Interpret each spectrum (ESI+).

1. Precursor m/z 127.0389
ABUNDANT (30-100%): 57.0340 [C3H5O+ (loss of C3H2O2)] 67.0545 127.0390 [C6H7O3+ precursor] | LESS ABUNDANT (10-30%): 57.0703 71.0495 [C4H7O+ (loss of C2O2)] 81.0337 [C5H5O+ (loss of CH2O2)] 81.0702 109.0285 [C6H5O2+ (loss of H2O)] 109.1012 | LOW ABUNDANCE (0-10%): 53.0391 [C4H5+ (loss of C2H2O3)] 53.9310 55.0547 [C4H7+ (loss of C2O3)] 70.0654 79.0600 82.0657 83.0857 85.0647
-> Composition C6H7O3+; not identified further. It comes off at 3 s.

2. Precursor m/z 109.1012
ABUNDANT (30-100%): 67.0546 [C5H7+ (loss of C3H6)] 109.1011 [C8H13+ precursor] | LESS ABUNDANT (10-30%): 79.0544 [C6H7+ (loss of C2H6)] 81.0701 [C6H9+ (loss of C2H4)] | LOW ABUNDANCE (0-10%): 80.0575 81.0335
-> Composition C8H13+; not identified further. It comes off at 5 s.

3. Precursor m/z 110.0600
ABUNDANT (30-100%): 110.0601 [C6H8NO+ precursor] | LESS ABUNDANT (10-30%): 55.0547 [C4H7+ (loss of C2HNO)] 67.0546 [C5H7+ (loss of HNCO)] 82.0653 [C5H8N+ (loss of CO)] 83.0493 [C5H7O+ (loss of HCN)] | LOW ABUNDANCE (0-10%): 53.0391 [C4H5+ (loss of C2H3NO)] 65.0390 [C5H5+ (loss of CH3NO)] 68.0498 [C4H6N+ (loss of C2H2O)] 69.0701 81.0338 [C5H5O+ (loss of CH3N)] 81.0701 83.0605 91.0579 92.9496 94.0288 [C5H4NO+ (loss of CH4)] 97.0076 100.0243 105.0034
-> Composition C6H8NO+; not identified further. It comes off at 17 s.

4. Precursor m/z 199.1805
ABUNDANT (30-100%): 74.0967 [C4H12N+ (loss of C7H11NO)] 100.0757 [C5H10NO+ (loss of C6H13N)] 199.1811 [C11H23N2O+ precursor] | LESS ABUNDANT (10-30%): 69.0702 [C5H9+ (loss of C6H14N2O)] 83.0855 [C6H11+ (loss of C5H12N2O)] 84.9598 | LOW ABUNDANCE (0-10%): 55.0548 [C4H7+ (loss of C7H16N2O)] 72.0445 [C3H6NO+ (loss of C8H17N)] 81.0701 [C6H9+ (loss of C5H14N2O)] 93.0699 [C7H9+ (loss of C4H14N2O)] 95.0491 [C6H7O+ (loss of C5H16N2)] 95.0854 [C7H11+ (loss of C4H12N2O)] 111.1167 [C8H15+ (loss of C3H8N2O)] 128.9509 135.1173 [C10H15+ (loss of CH8N2O)] 140.0471 181.0853
-> Ion C11H23N2O+, likely [M+H]+ of C11H22N2O; structure open. It comes off at 25 s.
Chance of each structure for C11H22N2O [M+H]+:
3-cyclohexyl-1,1-diethylurea, CCN(CC)C(=O)NC1CCCCC1 (0.29)
not listed (0.71)

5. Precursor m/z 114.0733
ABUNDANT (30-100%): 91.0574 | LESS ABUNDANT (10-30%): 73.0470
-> No confident match or formula. It comes off at 40 s.

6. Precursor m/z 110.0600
ABUNDANT (30-100%): 110.0601 [C6H8NO+ precursor] | LESS ABUNDANT (10-30%): 55.0547 [C4H7+ (loss of C2HNO)] 67.0546 [C5H7+ (loss of HNCO)] 82.0653 [C5H8N+ (loss of CO)] 83.0493 [C5H7O+ (loss of HCN)] 91.0574 | LOW ABUNDANCE (0-10%): 55.0184 [C3H3O+ (loss of C3H5N)] 65.0390 [C5H5+ (loss of CH3NO)] 68.0498 [C4H6N+ (loss of C2H2O)] 69.0702 79.0543 81.0338 [C5H5O+ (loss of CH3N)] 81.0701 83.0604 92.9498 94.0287 [C5H4NO+ (loss of CH4)] 97.0077 105.0031
-> Composition C6H8NO+; not identified further. This ion alone may not settle the call. It comes off at 47 s.

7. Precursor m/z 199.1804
ABUNDANT (30-100%): 74.0967 [C4H12N+ (loss of C7H11NO)] 84.9597 199.1813 [C11H23N2O+ precursor] | LESS ABUNDANT (10-30%): 69.0703 [C5H9+ (loss of C6H14N2O)] 83.0860 [C6H11+ (loss of C5H12N2O)] 100.0755 [C5H10NO+ (loss of C6H13N)] 170.9632 | LOW ABUNDANCE (0-10%): 81.0699 [C6H9+ (loss of C5H14N2O)] 93.0702 [C7H9+ (loss of C4H14N2O)] 95.0492 [C6H7O+ (loss of C5H16N2)] 95.0855 [C7H11+ (loss of C4H12N2O)] 97.1016 [C7H13+ (loss of C4H10N2O)] 102.9703 140.0469 153.0918 163.1480 181.0861 188.9741
-> Ion C11H23N2O+, likely [M+H]+ of C11H22N2O; structure open. Likely class: Organic carbonic acids and derivatives. It comes off at 71 s.
Chance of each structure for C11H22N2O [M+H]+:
3-cyclohexyl-1,1-diethylurea, CCN(CC)C(=O)NC1CCCCC1 (0.30)
not listed (0.70)

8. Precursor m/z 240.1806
ABUNDANT (30-100%): 89.0598 [C4H9O2+ (loss of C6H17NO3)] 133.0862 195.1231 [C8H19O5+ (loss of C2H7N)] | LESS ABUNDANT (10-30%): 67.0546 [C5H7+ (loss of C5H19NO5)] 73.0286 [C3H5O2+ (loss of C7H21NO3)] 81.0700 [C6H9+ (loss of C4H17NO5)] 83.0858 [C6H11+ (loss of C4H15NO5)] 84.9600 95.0853 [C7H11+ (loss of C3H15NO5)] | LOW ABUNDANCE (0-10%): 57.0704 [C4H9+ (loss of C6H17NO5)] 90.0630 105.0335 105.0702 [C8H9+ (loss of C2H17NO5)] 107.0493 [C7H7O+ (loss of C3H19NO4)] 109.1011 [C8H13+ (loss of C2H13NO5)] 119.0851 [C9H11+ (loss of CH15NO5)] 121.1012 [C9H13+ (loss of CH13NO5)] 132.9042
-> Ion C10H26NO5+, likely [M+NH4]+ of C10H22O5; structure open. Likely class: Organooxygen compounds. It comes off at 91 s.
Chance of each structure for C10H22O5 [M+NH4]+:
3,6,9,12-Tetraoxatetradecan-1-ol, CCOCCOCCOCCOCCO (0.62)
not listed (0.38)

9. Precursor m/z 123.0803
ABUNDANT (30-100%): 79.0180 [C5H3O+ (loss of C3H8)] 88.0232 123.0804 [C8H11O+ precursor] | LESS ABUNDANT (10-30%): 56.9652 95.0491 [C6H7O+ (loss of C2H4)] | LOW ABUNDANCE (0-10%): 67.0546 [C5H7+ (loss of C3H4O)] 70.0128 79.0544 [C6H7+ (loss of C2H4O)] 97.0285
-> Ion C8H11O+, likely [M+H]+ of C8H10O; structure open. It comes off at 111 s.

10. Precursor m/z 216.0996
ABUNDANT (30-100%): 157.0261 [C8H6NaO2+ (loss of C3H9N)] | LESS ABUNDANT (10-30%): 216.1000 [C11H15NNaO2+ precursor] | LOW ABUNDANCE (0-10%): 158.0296
-> Composition C11H15NNaO2+; not identified further. This ion alone may not settle the call. It comes off at 112 s.

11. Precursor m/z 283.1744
ABUNDANT (30-100%): 89.0597 [C4H9O2+ (piece *CCOCCO)] 133.0859 [C6H13O3+ (piece *CCOCCOCCO)] | LESS ABUNDANT (10-30%): 239.1488 [C10H23O6+ (loss of C2H4O)] | LOW ABUNDANCE (0-10%): 177.1119 [C8H17O4+ (piece *CCOCCOCCOCCO)]
-> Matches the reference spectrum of Hexaethylene glycol. Formula C12H26O7, ion [M+H]+, structure OCCOCCOCCOCCOCCOCCO. Belongs to Organic oxygen compounds > Organooxygen compounds. It comes off at 120 s.

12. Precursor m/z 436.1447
ABUNDANT (30-100%): 150.0549 [C8H8NO2+] 178.0500 [C9H8NO3+] 179.0341 [C9H7O4+] 196.0601 [C9H10NO4+] 220.0608 [C11H10NO4+] 238.0715 [C11H12NO5+ (loss of C6H14O7)] | LESS ABUNDANT (10-30%): 60.0449 [C2H6NO+] 106.0651 [C7H8N+] 134.0603 [C8H8NO+] 149.0237 [C8H5O3+] 151.0391 [C8H7O3+] 182.0452 [C8H8NO4+] 192.0662 [C10H10NO3+] 280.0813 298.0916 [C13H16NO7+ (loss of C4H10O5)] 340.1029 [C15H18NO8+ (loss of C2H8O4)] 400.1266 | LOW ABUNDANCE (0-10%): 136.0396 [C7H6NO2+]
-> Composition C17H26NO12+; not identified further. It comes off at 121 s.

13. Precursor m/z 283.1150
ABUNDANT (30-100%): 209.0788 [C9H14NaO4+ (loss of C3H6O2)] 283.1150 [C12H20NaO6+ precursor] | LESS ABUNDANT (10-30%): 89.0598 [C4H9O2+ (loss of C8H11NaO4)] 95.0158 | LOW ABUNDANCE (0-10%): 59.0495 [C3H7O+] 84.9600 95.0861 [C7H11+ (loss of C5H9NaO6)] 97.0648 [C6H9O+ (loss of C6H11NaO5)] 115.0750 [C6H11O2+ (loss of C6H9NaO4)] 123.0418 [C5H8NaO2+ (loss of C7H12O4)] 133.0856 [C6H13O3+ (loss of C6H7NaO3)] 192.9637 195.0993 [C9H16NaO3+ (loss of C3H4O3)] 205.1219 229.1241 247.1317 261.0644 265.1431
-> Composition C12H20NaO6+; not identified further. It comes off at 126 s.
Chance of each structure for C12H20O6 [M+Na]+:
1-[2,3-bis(2-oxopropoxy)propoxy]propan-2-one, CC(=O)COCC(COCC(C)=O)OCC(C)=O (0.10)
1,2,3-tripropanoylglycerol, CCC(=O)OCC(COC(=O)CC)OC(=O)CC (0.07)
not listed (0.83)

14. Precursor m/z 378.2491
ABUNDANT (30-100%): 67.0546 [C5H7+] 71.0494 [C4H7O+] 81.0700 [C6H9+] 85.0649 [C5H9O+] 93.0699 [C7H9+] 95.0491 [C6H7O+] 95.0856 [C7H11+] 97.0648 [C6H9O+] 99.0440 [C5H7O2+] 109.0649 [C7H9O+] 113.0596 [C6H9O2+] 123.0802 [C8H11O+] 127.0755 [C7H11O2+] | LESS ABUNDANT (10-30%): 79.0545 [C6H7+] 81.0337 [C5H5O+] 83.0493 [C5H7O+] 85.0284 [C4H5O2+] 107.0857 [C8H11+]
-> Ion C18H36NO7+, likely [M+NH4]+ of C18H32O7; structure open. It comes off at 130 s.

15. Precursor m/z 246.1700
ABUNDANT (30-100%): 101.0598 [C5H9O2+ (loss of C7H15NO2)] 124.0870 147.1169 [C11H15+ (loss of CH9NO4)] 151.1119 [C10H15O+ (loss of C2H9NO3)] 193.1224 [C12H17O2+ (loss of 2 H2O + NH3)] 211.1330 [C12H19O3+ (loss of H2O + NH3)] | LESS ABUNDANT (10-30%): 95.0159 95.0855 [C7H11+ (loss of C5H13NO4)] 97.0648 [C6H9O+ (loss of C6H15NO3)] 107.0857 [C8H11+ (loss of C4H13NO4)] 109.0649 [C7H9O+ (loss of C5H15NO3)] 113.0597 [C6H9O2+ (loss of C6H15NO2)] 119.0856 [C9H11+ (loss of C3H13NO4)] 123.0806 [C8H11O+ (loss of C4H13NO3)] 165.1274 [C11H17O+ (loss of CH7NO3)] 169.0862 [C9H13O3+ (loss of C3H11NO)] 175.1117 [C12H15O+ (loss of H9NO3)] 219.0901
-> Ion C12H24NO4+, likely [M+NH4]+ of C12H20O4; structure open. It comes off at 130 s.

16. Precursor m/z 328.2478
ABUNDANT (30-100%): 95.0159 95.0492 [C6H7O+] 95.0855 [C7H11+] 123.0805 [C8H11O+] 235.1693 [C15H23O2+ (loss of C3H11NO2)] 264.8727 275.2002 [C18H27O2+ (loss of 2 H2O + NH3)] 293.2106 [C18H29O3+ (loss of H2O + NH3)] | LESS ABUNDANT (10-30%): 81.0700 [C6H9+] 99.0441 [C5H7O2+] 109.0649 [C7H9O+] 109.1012 [C8H13+] 113.0597 [C6H9O2+] 137.0964 [C9H13O+ (loss of C9H21NO3)] 151.0754 [C9H11O2+ (loss of C9H23NO2)] 226.8940 257.1906 [C18H25O+ (loss of H9NO3)] 282.8828
-> Ion C18H34NO4+, likely [M+NH4]+ of C18H30O4; structure open. It comes off at 137 s.

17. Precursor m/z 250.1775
ABUNDANT (30-100%): 59.0496 [C3H7O+ (loss of C10H18NNaO)] 250.1775 [C13H25NNaO2+ precursor] | LESS ABUNDANT (10-30%): 57.0703 [C4H9+ (loss of C9H16NNaO2)] 81.0700 [C6H9+ (loss of C7H16NNaO2)] 95.0855 [C7H11+ (loss of C6H14NNaO2)] 123.0807 [C8H11O+ (loss of C5H14NNaO)] | LOW ABUNDANCE (0-10%): 64.0163 [C2H3NNa+ (loss of C11H22O2)] 81.0338 [C5H5O+ (loss of C8H20NNaO)] 83.0856 [C6H11+ (loss of C7H14NNaO2)] 93.0700 [C7H9+ (loss of C6H16NNaO2)] 107.0493 [C7H7O+ (loss of C6H18NNaO)] 107.0859 [C8H11+ (loss of C5H14NNaO2)] 109.1013 [C8H13+ (loss of C5H12NNaO2)] 117.0913 [C6H13O2+ (loss of C7H12NNa)] 121.1014 [C9H13+ (loss of C4H12NNaO2)] 159.1168 [C12H15+ (loss of CH10NNaO2)] 168.9203
-> Composition C13H25NNaO2+; not identified further. This ion alone may not settle the call. It comes off at 141 s.

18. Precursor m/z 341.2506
ABUNDANT (30-100%): 67.0546 [C5H7+] 81.0700 [C6H9+] 93.0699 [C7H9+] 95.0159 [C2H7O2S+] 95.0855 [C7H11+] 323.2400 [C20H35OS+ (loss of H2O)] 341.2511 [C20H37O2S+ precursor] | LESS ABUNDANT (10-30%): 69.0702 [C5H9+] 77.0055 [C2H5OS+] 79.0543 [C6H7+] 83.0856 [C6H11+] 107.0857 [C8H11+] 109.1011 [C8H13+] 121.1012 [C9H13+] 135.1168 [C10H15+] 143.0522 [C7H11OS+ (loss of C13H26O)] 147.0472 [C6H11O2S+ (loss of C14H26)] 149.0232
-> Precursor ion composition C20H37O2S+; no structure assigned. It comes off at 142 s.

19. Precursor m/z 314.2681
ABUNDANT (30-100%): 279.2314 [C18H31O2+ (loss of H2O + NH3)] | LESS ABUNDANT (10-30%): 81.0700 [C6H9+] 95.0491 [C6H7O+] 95.0855 [C7H11+] 109.1012 [C8H13+] 221.1903 [C15H25O+ (loss of C3H11NO2)] 280.2354 | LOW ABUNDANCE (0-10%): 57.0704 [C4H9+] 67.0546 [C5H7+] 69.0702 [C5H9+] 85.0648 [C5H9O+] 93.0699 [C7H9+] 99.0440 [C5H7O2+] 121.1012 [C9H13+ (loss of C9H23NO3)] 123.1167 [C9H15+ (loss of C9H21NO3)] 135.1168 [C10H15+ (loss of C8H21NO3)] 261.2208 [C18H29O+ (loss of 2 H2O + NH3)] 297.2414 [C18H33O3+ (loss of NH3)]
-> Ion C18H36NO3+, likely [M+NH4]+ of C18H32O3; structure open. It comes off at 144 s.
Chance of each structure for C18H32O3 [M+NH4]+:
CCCCCCCCCCC(=O)CCC(=O)CCC(C)=O (in silico) (0.04)
octadecane-3,6,9-trione, CCCCCCCCCC(=O)CCC(=O)CCC(=O)CC (0.03)
15,15-dimethylhexadecane-2,5,13-trione, CC(=O)CCC(=O)CCCCCCCC(=O)CC(C)(C)C (0.03)
not listed (0.90)

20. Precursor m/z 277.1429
ABUNDANT (30-100%): 149.0234 [C8H5O3+ (loss of C8H16O)] | LESS ABUNDANT (10-30%): 55.0547 [C4H7+] | LOW ABUNDANCE (0-10%): 57.0704 90.9765 95.0492 150.0269 277.1437 [C16H21O4+ precursor]
-> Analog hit: Dibutyl phthalate | CCCCOC(=O)c1ccccc1C(=O)OCCCC | [M+H]+ | delta -2.0157 | -H2. So [M+H]+ of C16H20O4. Treat the relationship as a lead only. It comes off at 144 s.

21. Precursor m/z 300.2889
ABUNDANT (30-100%): 81.0700 [C6H9+] 95.0855 [C7H11+] 282.2785 [C18H36NO+ (loss of H2O)] 283.2620 [C18H35O2+ (loss of NH3)] | LESS ABUNDANT (10-30%): 57.0703 [C4H9+] 67.0546 [C5H7+] 69.0701 [C5H9+] 71.0857 [C5H11+] 83.0856 [C6H11+] 89.0597 97.1014 [C7H13+] 109.1012 [C8H13+ (loss of C10H25NO2)] 121.1012 [C9H13+ (loss of C9H25NO2)] 123.1169 [C9H15+ (loss of C9H23NO2)] 135.1169 [C10H15+ (loss of C8H23NO2)] 149.1324 [C11H17+ (loss of C7H21NO2)] 247.2416 [C18H31+ (loss of 2 H2O + NH3)] 265.2516 [C18H33O+ (loss of H2O + NH3)]
-> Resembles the [M+H]+ spectrum of NAE 18:1 (m/z 326.3054); the precursor differs by -C2H2. Ion C18H38NO2+, neutral C18H37NO2. Probably C2H2 fewer; the site is not known. The formula is firmer than the structure. It comes off at 153 s.

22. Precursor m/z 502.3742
ABUNDANT (30-100%): 71.0858 [C5H11+] 89.0597 121.0648 [C8H9O+] 133.0859 165.0911 [C10H13O2+] 359.2068 [C18H31O7+ (loss of C9H21N)] | LESS ABUNDANT (10-30%): 57.0703 [C4H9+] 85.1014 [C6H13+] 147.0802 [C10H11O+] 177.1121 209.1174 [C12H17O3+] 247.2052 [C17H27O+] 291.2306 485.3481 [C27H49O7+ (loss of NH3)] | LOW ABUNDANCE (0-10%): 87.0441 [C4H7O2+] 171.0141 447.3473
-> Composition C27H52NO7+; not identified further. Likely class: Benzene and substituted derivatives. It comes off at 155 s.

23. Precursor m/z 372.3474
ABUNDANT (30-100%): 57.0703 [C4H9+] 69.0702 [C5H9+] 71.0858 [C5H11+] 81.0700 [C6H9+] 83.0856 [C6H11+] 95.0855 [C7H11+] 97.1012 [C7H13+] 109.1012 [C8H13+] 111.1169 [C8H15+] 319.2990 [C22H39O+ (loss of 2 H2O + NH3)] | LESS ABUNDANT (10-30%): 55.0547 [C4H7+] 67.0546 [C5H7+] 85.1013 [C6H13+] 90.9767 121.1014 [C9H13+] 123.1168 [C9H15+] 301.2883 [C22H37+ (loss of H9NO3)] 354.3386
-> Composition C22H46NO3+; not identified further. It comes off at 155 s.

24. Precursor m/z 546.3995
ABUNDANT (30-100%): 71.0858 [C5H11+] 89.0598 121.0647 [C8H9O+] 133.0859 | LESS ABUNDANT (10-30%): 57.0704 [C4H9+] 85.1013 [C6H13+] 104.1070 147.0807 [C10H11O+] 165.0910 [C10H13O2+] 177.1121 209.1170 [C12H17O3+] 247.2056 [C17H27O+] 291.2317 [C19H31O2+] 403.2325 [C20H35O8+ (loss of C9H21N)] 529.3708 | LOW ABUNDANCE (0-10%): 87.0441 [C4H7O2+] 447.3475 [C28H47O4+ (loss of CH9NO4)] 487.2788
-> Composition C29H56NO8+; not identified further. Likely class: Phenol ethers. It comes off at 156 s.

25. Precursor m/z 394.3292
ABUNDANT (30-100%): 394.3296 [C22H45NNaO3+ precursor] | LESS ABUNDANT (10-30%): 81.0700 [C6H9+] 95.0854 [C7H11+] | LOW ABUNDANCE (0-10%): 55.0547 [C4H7+] 57.0703 [C4H9+] 67.0545 [C5H7+] 69.0702 [C5H9+] 71.0856 [C5H11+] 83.0855 [C6H11+] 89.0599 93.0699 [C7H9+] 95.0159 109.1012 [C8H13+] 121.1009 [C9H13+] 123.0800 [C8H11O+] 149.0237 195.1221 227.2006 [C14H27O2+ (loss of C8H18NNaO)]
-> Composition C22H45NNaO3+; not identified further. This ion alone may not settle the call. It comes off at 157 s.

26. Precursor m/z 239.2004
ABUNDANT (30-100%): 73.0650 [C4H9O+ (loss of C11H18O)] 97.0648 [C6H9O+ (loss of C9H18O)] 167.1431 [C11H19O+ (loss of C4H8O)] 239.2004 [C15H27O2+ precursor] | LESS ABUNDANT (10-30%): 57.0703 [C4H9+ (loss of C11H18O2)] 69.0701 [C5H9+ (loss of C10H18O2)] 81.0700 [C6H9+ (loss of C9H18O2)] 83.0856 [C6H11+ (loss of C9H16O2)] 89.0596 95.0854 [C7H11+ (loss of C8H16O2)] 101.0962 [C6H13O+ (loss of C9H14O)] 109.1011 [C8H13+ (loss of C7H14O2)] 127.0751 [C7H11O2+ (loss of C8H16)] 139.1117 [C9H15O+ (loss of C6H12O)] 155.1065 [C9H15O2+ (loss of C6H12)] 221.1899 [C15H25O+ (loss of H2O)] | LOW ABUNDANCE (0-10%): 85.0284 [C4H5O2+ (loss of C11H22)] 93.0698 [C7H9+ (loss of C8H18O2)]
-> Composition C15H27O2+; not identified further. It comes off at 158 s.

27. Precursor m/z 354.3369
ABUNDANT (30-100%): 103.0754 [C5H11O2+] | LESS ABUNDANT (10-30%): 91.0577 | LOW ABUNDANCE (0-10%): 57.0704 [C4H9+] 59.0497 [C3H7O+] 69.0701 [C5H9+] 71.0858 [C5H11+] 81.0703 [C6H9+] 83.0858 [C6H11+] 87.0441 [C4H7O2+] 95.0857 [C7H11+] 97.1011 [C7H13+] 101.0964 [C6H13O+] 109.1014 [C8H13+]
-> Composition C22H44NO2+; not identified further. It comes off at 170 s.

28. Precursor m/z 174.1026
ABUNDANT (30-100%): 174.1023 [C10H12N3+ precursor] | LESS ABUNDANT (10-30%): 130.0393 [C7H4N3+ (loss of C3H8)] | LOW ABUNDANCE (0-10%): 56.9579 69.9010 72.0810 133.0759 [C8H9N2+ (loss of C2H3N)] 146.0712 [C8H8N3+ (loss of C2H4)] 151.9381
-> Composition C10H12N3+; not identified further. It comes off at 171 s.

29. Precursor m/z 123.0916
ABUNDANT (30-100%): 123.0917 [C7H11N2+ precursor] | LOW ABUNDANCE (0-10%): 56.0499 [C3H6N+ (loss of C4H5N)] 68.0498 [C4H6N+ (loss of C3H5N)] 70.0653 [C4H8N+ (loss of C3H3N)] 81.0449 [C4H5N2+ (loss of C3H6)] 82.0654 [C5H8N+ (loss of C2H3N)] 83.0606 [C4H7N2+ (loss of C3H4)] 91.9294 94.0651 [C6H8N+ (loss of CH3N)] 95.0606 [C5H7N2+ (loss of C2H4)] 96.0557 96.0809 [C6H10N+ (loss of HCN)] 106.0651 [C7H8N+ (loss of NH3)] 107.0605 [C6H7N2+ (loss of CH4)] 107.0730 [C7H9N+•] 108.0680 [C6H8N2+•]
-> Composition C7H11N2+; not identified further. It comes off at 173 s.

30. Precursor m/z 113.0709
ABUNDANT (30-100%): 83.0606 [C4H7N2+ (loss of CH2O)] 113.0710 [C5H9N2O+ precursor] | LESS ABUNDANT (10-30%): 69.0451 [C3H5N2+ (loss of C2H4O)] | LOW ABUNDANCE (0-10%): 59.0609 [C2H7N2+ (loss of C3H2O)] 96.0807 98.0074
-> Composition C5H9N2O+; not identified further. It comes off at 192 s.

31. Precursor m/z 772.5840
ABUNDANT (30-100%): 184.0733 [C5H15NO4P+] | LESS ABUNDANT (10-30%): 86.0965 [C5H12N+] 100.1122 [C6H14N+] 198.0889 [C6H17NO4P+] | LOW ABUNDANCE (0-10%): 158.9646 226.9510
-> Composition C43H83NO8P+; not identified further. Likely class: Glycerophospholipids. It comes off at 269 s.

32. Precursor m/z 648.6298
ABUNDANT (30-100%): 264.2683 [C18H34N+] | LESS ABUNDANT (10-30%): 265.2719 282.2804 [C18H36NO+] | LOW ABUNDANCE (0-10%): 252.2684 [C17H34N+]
-> [M+H]+ of Cer 18:1;O2/24:1, C42H81NO3 (rule-based lipid annotation). It comes off at 315 s.
